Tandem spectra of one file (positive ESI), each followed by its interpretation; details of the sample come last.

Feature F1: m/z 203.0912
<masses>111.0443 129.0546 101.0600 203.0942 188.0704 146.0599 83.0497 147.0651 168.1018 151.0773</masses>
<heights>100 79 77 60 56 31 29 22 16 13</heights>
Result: Unassigned. Observed at 71 s.

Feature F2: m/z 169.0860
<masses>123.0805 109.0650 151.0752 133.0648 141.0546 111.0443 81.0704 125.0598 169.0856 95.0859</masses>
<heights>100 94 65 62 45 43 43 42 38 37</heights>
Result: The ion is C9H13O3+. Observed at 74 s.
Peak assignments: 81.0704 C6H9+ (C3H4O3 lost) | 95.0859 C7H11+ (C2H2O3 lost) | 109.0650 C7H9O+ (C2H4O2 lost) | 111.0443 C6H7O2+ (C3H6O lost) | 123.0805 C8H11O+ (CH2O2 lost) | 125.0598 C7H9O2+ (C2H4O lost) | 133.0648 C9H9O+ (2 H2O lost) | 141.0546 C7H9O3+ (C2H4 lost) | 151.0752 C9H11O2+ (H2O lost) | 169.0856 C9H13O3+ (precursor)

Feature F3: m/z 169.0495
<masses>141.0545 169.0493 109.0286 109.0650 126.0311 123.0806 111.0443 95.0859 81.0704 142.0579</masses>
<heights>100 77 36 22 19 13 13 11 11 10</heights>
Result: The ion is C8H9O4+. Observed at 102 s.
Peak assignments: 81.0704 C6H9+ (C2O4 lost) | 109.0286 C6H5O2+ (C2H4O2 lost) | 111.0443 C6H7O2+ (C2H2O2 lost) | 126.0311 C6H6O3+• | 141.0545 C7H9O3+ (CO lost) | 169.0493 C8H9O4+ (precursor)

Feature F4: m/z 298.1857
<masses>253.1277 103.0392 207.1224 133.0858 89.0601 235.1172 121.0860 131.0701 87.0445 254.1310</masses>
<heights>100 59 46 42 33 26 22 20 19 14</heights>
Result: C12H28NO7+; most likely C12H24O7 as [M+NH4]+. No structure assigned. Class: Carboxylic acids and derivatives. Observed at 69 s.
Peak assignments: 87.0445 C4H7O2+ | 89.0601 C4H9O2+ | 103.0392 C4H7O3+ | 121.0860 C5H13O3+ | 131.0701 C6H11O3+ | 207.1224 C9H19O5+ (C3H9NO2 lost) | 235.1172 C10H19O6+ (C2H9NO lost) | 253.1277 C10H21O7+ (C2H7N lost)
Candidates for C12H24O7 [M+NH4]+, with the chance of each: 48% CCOC(=O)COCCOCCOCCOCCO | 52% other

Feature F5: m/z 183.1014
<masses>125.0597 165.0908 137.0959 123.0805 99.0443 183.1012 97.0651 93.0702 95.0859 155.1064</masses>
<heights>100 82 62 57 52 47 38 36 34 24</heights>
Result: The ion is C10H15O3+. Possibly formed in the source. Observed at 91 s.
Peak assignments: 93.0702 C7H9+ (C3H6O3 lost) | 95.0859 C7H11+ (C3H4O3 lost) | 97.0651 C6H9O+ (C4H6O2 lost) | 99.0443 C5H7O2+ (C5H8O lost) | 123.0805 C8H11O+ (C2H4O2 lost) | 125.0597 C7H9O2+ (C3H6O lost) | 137.0959 C9H13O+ (CH2O2 lost) | 155.1064 C9H15O2+ (CO lost) | 165.0908 C10H13O2+ (H2O lost) | 183.1012 C10H15O3+ (precursor)

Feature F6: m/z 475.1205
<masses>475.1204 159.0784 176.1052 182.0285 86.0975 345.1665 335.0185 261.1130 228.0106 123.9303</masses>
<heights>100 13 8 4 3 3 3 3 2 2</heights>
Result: Unassigned. Observed at 89 s.

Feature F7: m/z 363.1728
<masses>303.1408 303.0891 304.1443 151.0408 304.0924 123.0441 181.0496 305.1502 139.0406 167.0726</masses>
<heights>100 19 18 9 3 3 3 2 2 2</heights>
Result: Not annotated. Observed at 65 s.

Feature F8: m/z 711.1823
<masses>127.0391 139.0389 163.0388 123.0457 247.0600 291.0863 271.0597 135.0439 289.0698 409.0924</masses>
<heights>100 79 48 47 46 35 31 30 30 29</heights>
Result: Unknown. Observed at 93 s.

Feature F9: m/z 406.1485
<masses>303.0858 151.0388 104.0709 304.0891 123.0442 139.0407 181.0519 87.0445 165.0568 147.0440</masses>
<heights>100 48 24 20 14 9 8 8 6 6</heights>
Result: C20H24NO8+; most likely C20H23NO8 as [M+H]+. No structure assigned. Class: Flavonoids. Observed at 94 s.
Peak assignments: 87.0445 C4H7O2+ | 104.0709 C4H10NO2+ | 123.0442 C7H7O2+ | 147.0440 C9H7O2+ | 151.0388 C8H7O3+ | 303.0858 C16H15O6+
Candidates for C20H23NO8 [M+H]+, with the chance of each: 20% O=C(O)CCCNCc1c(O)cc(O)c2c1OC(c1ccc(O)c(O)c1)C(O)C2 (in silico) | 80% other

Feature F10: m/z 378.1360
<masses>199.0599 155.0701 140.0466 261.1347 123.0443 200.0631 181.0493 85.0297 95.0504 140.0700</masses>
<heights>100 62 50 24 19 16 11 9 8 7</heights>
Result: Unknown. Observed at 51 s.

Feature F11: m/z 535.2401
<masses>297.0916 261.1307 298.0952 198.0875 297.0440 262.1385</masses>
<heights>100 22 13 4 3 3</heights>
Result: Not annotated. Observed at 62 s.

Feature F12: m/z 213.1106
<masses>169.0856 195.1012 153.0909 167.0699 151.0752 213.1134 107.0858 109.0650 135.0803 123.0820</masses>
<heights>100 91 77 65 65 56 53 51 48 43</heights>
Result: The ion is C11H17O4+. Another ion of the same compound would help confirm this. Observed at 89 s.
Peak assignments: 107.0858 C8H11+ | 109.0650 C7H9O+ | 135.0803 C9H11O+ (C2H6O3 lost) | 151.0752 C9H11O2+ (C2H6O2 lost) | 153.0909 C9H13O2+ (C2H4O2 lost) | 167.0699 C9H11O3+ (C2H6O lost) | 169.0856 C9H13O3+ (C2H4O lost) | 195.1012 C11H15O3+ (H2O lost) | 213.1134 C11H17O4+ (precursor)

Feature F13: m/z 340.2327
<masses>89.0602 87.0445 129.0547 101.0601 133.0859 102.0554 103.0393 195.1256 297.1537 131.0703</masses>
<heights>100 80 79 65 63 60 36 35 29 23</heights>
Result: The ion is C15H34NO7+. Observed at 104 s.
Peak assignments: 87.0445 C4H7O2+ | 89.0602 C4H9O2+ | 101.0601 C5H9O2+ | 103.0393 C4H7O3+ | 129.0547 C6H9O3+ | 131.0703 C6H11O3+

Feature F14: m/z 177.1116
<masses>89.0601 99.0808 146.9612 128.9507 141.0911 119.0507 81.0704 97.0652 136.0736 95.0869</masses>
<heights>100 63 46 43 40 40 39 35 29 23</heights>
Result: The ion is C8H17O4+. Observed at 64 s.
Peak assignments: 81.0704 C6H9+ (C2H8O4 lost) | 89.0601 C4H9O2+ (C4H8O2 lost) | 97.0652 C6H9O+ (C2H8O3 lost) | 99.0808 C6H11O+ (C2H6O3 lost) | 141.0911 C8H13O2+ (2 H2O lost)

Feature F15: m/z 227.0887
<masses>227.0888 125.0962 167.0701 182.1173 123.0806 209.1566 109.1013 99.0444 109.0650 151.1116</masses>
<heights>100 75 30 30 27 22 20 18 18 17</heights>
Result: C9H16NaO5+; most likely C9H16O5 as [M+Na]+. No structure assigned. Another ion of the same compound would help confirm this. Observed at 97 s.
Peak assignments: 99.0444 C5H7O2+ | 109.0650 C7H9O+ | 109.1013 C8H13+ | 123.0806 C8H11O+ | 125.0962 C8H13O+ | 167.0701 C9H11O3+ (H5NaO2 lost) | 227.0888 C9H16NaO5+ (precursor)

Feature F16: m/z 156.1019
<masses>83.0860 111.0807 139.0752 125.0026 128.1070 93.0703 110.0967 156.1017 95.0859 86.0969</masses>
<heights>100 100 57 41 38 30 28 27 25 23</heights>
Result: The ion is C8H14NO2+. Observed at 96 s.
Peak assignments: 83.0860 C6H11+ (C2H3NO2 lost) | 86.0969 C5H12N+ (C3H2O2 lost) | 93.0703 C7H9+ (CH5NO2 lost) | 95.0859 C7H11+ (CH3NO2 lost) | 110.0967 C7H12N+ (CH2O2 lost) | 111.0807 C7H11O+ (CH3NO lost) | 128.1070 C7H14NO+ (CO lost) | 139.0752 C8H11O2+ (NH3 lost) | 156.1017 C8H14NO2+ (precursor)

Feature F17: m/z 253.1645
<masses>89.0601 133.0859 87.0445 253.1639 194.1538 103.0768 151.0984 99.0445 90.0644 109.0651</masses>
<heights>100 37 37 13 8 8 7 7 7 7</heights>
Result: C11H25O6+; most likely C11H24O6 as [M+H]+. No structure assigned. Class: Organooxygen compounds. Observed at 101 s.
Peak assignments: 87.0445 C4H7O2+ | 89.0601 C4H9O2+ | 99.0445 C5H7O2+ | 109.0651 C7H9O+ | 253.1639 C11H25O6+ (precursor)

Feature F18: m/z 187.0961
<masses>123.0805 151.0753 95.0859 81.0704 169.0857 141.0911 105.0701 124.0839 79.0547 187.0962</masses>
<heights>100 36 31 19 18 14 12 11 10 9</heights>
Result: The ion is C9H15O4+. Observed at 91 s.
Peak assignments: 79.0547 C6H7+ | 81.0704 C6H9+ | 95.0859 C7H11+ (C2H4O4 lost) | 105.0701 C8H9+ (CH6O4 lost) | 123.0805 C8H11O+ (CH2O2 + H2O lost) | 141.0911 C8H13O2+ (CH2O2 lost) | 151.0753 C9H11O2+ (2 H2O lost) | 169.0857 C9H13O3+ (H2O lost) | 187.0962 C9H15O4+ (precursor)

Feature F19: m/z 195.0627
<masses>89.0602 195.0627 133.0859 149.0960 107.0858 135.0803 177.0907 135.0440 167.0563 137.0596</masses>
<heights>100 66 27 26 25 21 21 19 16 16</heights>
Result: The ion is C8H12NaO4+. Another ion of the same compound would help confirm this. Observed at 81 s.
Peak assignments: 89.0602 C4H9O2+ | 135.0440 C8H7O2+ (H5NaO2 lost) | 137.0596 C8H9O2+ (H3NaO2 lost) | 195.0627 C8H12NaO4+ (precursor)

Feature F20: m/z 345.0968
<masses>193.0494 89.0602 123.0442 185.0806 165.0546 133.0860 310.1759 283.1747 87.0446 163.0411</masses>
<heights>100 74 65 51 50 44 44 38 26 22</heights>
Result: C18H17O7+; most likely C18H16O7 as [M+H]+. No structure assigned. Observed at 95 s.
Peak assignments: 87.0446 C4H7O2+ | 89.0602 C4H9O2+ | 123.0442 C7H7O2+ | 165.0546 C9H9O3+ | 193.0494 C10H9O4+

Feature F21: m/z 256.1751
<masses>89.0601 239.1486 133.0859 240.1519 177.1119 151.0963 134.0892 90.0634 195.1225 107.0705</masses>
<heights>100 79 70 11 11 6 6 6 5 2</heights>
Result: C10H22O6, seen as [M+NH4]+; assigned to pentaethylene glycol, OCCOCCOCCOCCOCCO. Class: Organooxygen compounds. Observed at 52 s.
Peak assignments: 89.0601 C4H9O2+ | 151.0963 C6H15O4+ | 177.1119 C8H17O4+ (C2H9NO2 lost) | 195.1225 C8H19O5+ (C2H7NO lost) | 239.1486 C10H23O6+ (NH3 lost)
Candidates for C10H22O6 [M+NH4]+, with the chance of each: 91% pentaethylene glycol, OCCOCCOCCOCCOCCO | 9% other

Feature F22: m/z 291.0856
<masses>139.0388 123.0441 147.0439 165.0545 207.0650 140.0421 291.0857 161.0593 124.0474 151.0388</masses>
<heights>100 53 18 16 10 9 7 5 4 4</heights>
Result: [M+H]+ of epicatechin (C15H14O6); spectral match. Oc1cc(O)c2c(c1)OC(c1ccc(O)c(O)c1)C(O)C2 The isomer 3`,4,4`,5,7-Pentahydroxyflavan (Oc1cc(O)c2c(c1)OC(c1ccc(O)c(O)c1)CC2O) fits about as well. Belongs to Phenylpropanoids and polyketides > Flavonoids. Observed at 92 s.
Peak assignments: 123.0441 C7H7O2+ | 139.0388 C7H7O3+ | 147.0439 C9H7O2+ | 151.0388 C8H7O3+ | 161.0593 C10H9O2+ | 165.0545 C9H9O3+ | 207.0650 C11H11O4+ (C4H4O2 lost) | 291.0857 C15H15O6+ (precursor)

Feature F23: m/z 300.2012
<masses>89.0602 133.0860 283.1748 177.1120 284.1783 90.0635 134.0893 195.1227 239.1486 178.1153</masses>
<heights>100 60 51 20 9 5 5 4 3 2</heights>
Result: C12H26O7, seen as [M+NH4]+; assigned to Hexaethylene glycol, OCCOCCOCCOCCOCCOCCO. Class: Organooxygen compounds. Observed at 99 s.
Peak assignments: 89.0602 C4H9O2+ | 195.1227 C8H19O5+ | 283.1748 C12H27O7+ (NH3 lost)
Candidates for C12H26O7 [M+NH4]+, with the chance of each: 94% Hexaethylene glycol, OCCOCCOCCOCCOCCOCCO | 6% other

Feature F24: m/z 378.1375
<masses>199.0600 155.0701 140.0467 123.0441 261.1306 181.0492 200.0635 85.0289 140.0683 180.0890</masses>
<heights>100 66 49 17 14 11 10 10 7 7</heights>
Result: Glucosyringic acid, COc1cc(C(=O)O)cc(OC)c1OC1OC(CO)C(O)C(O)C1O or a close isomer (C15H20O10, [M+NH4]+). Class: Tannins. Observed at 60 s.
Peak assignments: 85.0289 C4H5O2+ | 123.0441 C7H7O2+ | 140.0467 C7H8O3+• | 155.0701 C8H11O3+ | 181.0492 C9H9O4+ | 199.0600 C9H11O5+
Candidates for C15H20O10 [M+NH4]+, with the chance of each: 40% Glucosyringic acid, COc1cc(C(=O)O)cc(OC)c1OC1OC(CO)C(O)C(O)C1O | 12% Benzoic acid + 1O, 2MeO, O-Hex, COc1cc(C(=O)OC2OC(CO)C(O)C(O)C2O)cc(OC)c1O | 48% other

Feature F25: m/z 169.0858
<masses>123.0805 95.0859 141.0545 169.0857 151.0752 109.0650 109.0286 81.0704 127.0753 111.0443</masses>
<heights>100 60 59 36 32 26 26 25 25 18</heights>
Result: The ion is C9H13O3+. Observed at 96 s.
Peak assignments: 81.0704 C6H9+ (C3H4O3 lost) | 95.0859 C7H11+ (C2H2O3 lost) | 109.0286 C6H5O2+ (C3H8O lost) | 109.0650 C7H9O+ (C2H4O2 lost) | 111.0443 C6H7O2+ (C3H6O lost) | 123.0805 C8H11O+ (CH2O2 lost) | 127.0753 C7H11O2+ (C2H2O lost) | 141.0545 C7H9O3+ (C2H4 lost) | 151.0752 C9H11O2+ (H2O lost) | 169.0857 C9H13O3+ (precursor)

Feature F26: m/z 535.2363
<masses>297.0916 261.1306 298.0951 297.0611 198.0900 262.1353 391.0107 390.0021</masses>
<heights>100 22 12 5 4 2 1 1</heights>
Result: Not annotated. Observed at 56 s.

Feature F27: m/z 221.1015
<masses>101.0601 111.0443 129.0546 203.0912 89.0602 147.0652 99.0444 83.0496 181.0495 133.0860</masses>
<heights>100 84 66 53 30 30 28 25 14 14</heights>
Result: The ion is C9H17O6+. Observed at 61 s.
Peak assignments: 83.0496 C5H7O+ | 89.0602 C4H9O2+ | 99.0444 C5H7O2+ | 101.0601 C5H9O2+ | 111.0443 C6H7O2+ | 129.0546 C6H9O3+ (C3H8O3 lost) | 147.0652 C6H11O4+ (C3H6O2 lost) | 203.0912 C9H15O5+ (H2O lost)

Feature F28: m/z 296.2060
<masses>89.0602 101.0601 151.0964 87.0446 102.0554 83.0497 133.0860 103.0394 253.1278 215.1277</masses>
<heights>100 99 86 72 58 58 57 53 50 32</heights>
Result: The ion is C13H30NO6+. Observed at 76 s.
Peak assignments: 83.0497 C5H7O+ | 87.0446 C4H7O2+ | 89.0602 C4H9O2+ | 101.0601 C5H9O2+ | 103.0394 C4H7O3+ | 151.0964 C6H15O4+ | 215.1277 C11H19O4+ (C2H11NO2 lost)

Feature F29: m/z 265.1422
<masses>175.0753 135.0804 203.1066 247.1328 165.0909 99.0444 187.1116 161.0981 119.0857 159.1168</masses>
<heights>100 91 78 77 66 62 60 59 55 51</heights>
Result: Not annotated. Observed at 94 s.

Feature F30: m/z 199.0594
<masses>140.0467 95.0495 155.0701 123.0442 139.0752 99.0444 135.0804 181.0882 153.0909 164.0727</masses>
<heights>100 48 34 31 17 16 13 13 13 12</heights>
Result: The ion is C9H11O5+. Class: Benzene and substituted derivatives. Possibly an in-source product of F24. Observed at 57 s.
Peak assignments: 95.0495 C6H7O+ | 99.0444 C5H7O2+ | 123.0442 C7H7O2+ (C2H4O3 lost) | 140.0467 C7H8O3+• | 155.0701 C8H11O3+ (CO2 lost)

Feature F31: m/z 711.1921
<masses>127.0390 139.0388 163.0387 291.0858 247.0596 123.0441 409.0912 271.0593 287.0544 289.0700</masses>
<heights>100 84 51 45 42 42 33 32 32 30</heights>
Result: C35H35O16+; most likely C35H34O16 as [M+H]+. No structure assigned. Class: Flavonoids. Observed at 99 s.
Peak assignments: 123.0441 C7H7O2+ | 127.0390 C6H7O3+ | 139.0388 C7H7O3+ | 163.0387 C9H7O3+ | 247.0596 C13H11O5+ | 271.0593 C15H11O5+ | 287.0544 C15H11O6+ | 289.0700 C15H13O6+ | 291.0858 C15H15O6+ | 409.0912 C22H17O8+
Candidates for C35H34O16 [M+H]+, with the chance of each: 16% Oc1cc(O)c2c(c1)OC(c1ccc(O)c(O)c1)C(OC1OCC(O)C(O)C1O)C2c1c(O)cc(O)c2c1OC(c1ccc(O)c(O)c1)C(O)C2 (in silico) | 6% Oc1cc(O)c2c(c1)OC(c1ccc(O)c(O)c1)C(O)C2c1c(OC2OCC(O)C(O)C2O)cc(O)c2c1OC(c1ccc(O)c(O)c1)C(O)C2 | 78% other

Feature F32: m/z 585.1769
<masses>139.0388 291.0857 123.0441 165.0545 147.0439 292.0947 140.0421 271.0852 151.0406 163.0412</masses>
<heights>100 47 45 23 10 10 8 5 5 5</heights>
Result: The ion is C26H33O15+. Class: Flavonoids. Observed at 90 s.
Peak assignments: 123.0441 C7H7O2+ | 139.0388 C7H7O3+ | 147.0439 C9H7O2+ | 165.0545 C9H9O3+ | 291.0857 C15H15O6+

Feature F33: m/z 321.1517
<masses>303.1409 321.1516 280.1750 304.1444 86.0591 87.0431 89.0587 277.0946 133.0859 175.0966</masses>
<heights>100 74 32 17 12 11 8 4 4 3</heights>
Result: No confident match or formula. Observed at 73 s.

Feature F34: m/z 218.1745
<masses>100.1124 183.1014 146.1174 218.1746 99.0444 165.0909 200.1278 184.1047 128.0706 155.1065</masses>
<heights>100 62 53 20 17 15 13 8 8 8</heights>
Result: C11H24NO3+; most likely C11H23NO3 as [M+H]+. No structure assigned. Class: Carboxylic acids and derivatives. Observed at 91 s.
Peak assignments: 99.0444 C5H7O2+ | 100.1124 C6H14N+ | 146.1174 C7H16NO2+ (C4H8O lost) | 155.1065 C9H15O2+ (C2H9NO lost) | 218.1746 C11H24NO3+ (precursor)

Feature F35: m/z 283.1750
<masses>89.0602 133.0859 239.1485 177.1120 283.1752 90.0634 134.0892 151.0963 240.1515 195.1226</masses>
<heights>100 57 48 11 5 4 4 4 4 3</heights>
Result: Hexaethylene glycol, C12H26O7, [M+H]+, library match (level 2). SMILES OCCOCCOCCOCCOCCOCCO. Class: Organic oxygen compounds / Organooxygen compounds. Observed at 83 s.
Peak assignments: 89.0602 C4H9O2+ | 151.0963 C6H15O4+ | 177.1120 C8H17O4+ | 195.1226 C8H19O5+ (C4H8O2 lost) | 239.1485 C10H23O6+ (C2H4O lost) | 283.1752 C12H27O7+ (precursor)

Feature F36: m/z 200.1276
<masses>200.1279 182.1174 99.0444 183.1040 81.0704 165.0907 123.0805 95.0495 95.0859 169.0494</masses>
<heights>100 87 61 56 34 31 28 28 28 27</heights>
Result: The ion is C10H18NO3+. Observed at 98 s.
Peak assignments: 81.0704 C6H9+ | 95.0495 C6H7O+ | 95.0859 C7H11+ | 99.0444 C5H7O2+ | 123.0805 C8H11O+ (C2H7NO2 lost) | 165.0907 C10H13O2+ (H2O + NH3 lost) | 182.1174 C10H16NO2+ (H2O lost) | 200.1279 C10H18NO3+ (precursor)

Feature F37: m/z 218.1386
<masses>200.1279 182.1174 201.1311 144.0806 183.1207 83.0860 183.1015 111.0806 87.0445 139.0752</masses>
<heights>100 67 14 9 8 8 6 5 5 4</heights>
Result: The ion is C10H20NO4+. Observed at 103 s.
Peak assignments: 83.0860 C6H11+ | 87.0445 C4H7O2+ | 111.0806 C7H11O+ | 139.0752 C8H11O2+ (C2H9NO2 lost) | 182.1174 C10H16NO2+ (2 H2O lost) | 183.1015 C10H15O3+ (H2O + NH3 lost) | 200.1279 C10H18NO3+ (H2O lost)

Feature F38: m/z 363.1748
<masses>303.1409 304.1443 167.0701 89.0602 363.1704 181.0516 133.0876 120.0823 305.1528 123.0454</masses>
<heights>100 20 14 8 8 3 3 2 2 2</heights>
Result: No confident match or formula. Observed at 89 s.

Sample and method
Source given for the study: environmental samples
Mass spectrometer: Q Exactive
Preparation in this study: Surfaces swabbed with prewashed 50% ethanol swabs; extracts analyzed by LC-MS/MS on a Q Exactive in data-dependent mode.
Setting: roommates apartment
Material: surface swab
Extract: 50% ethanol swab
Data set: MS Human Habitat Group 4
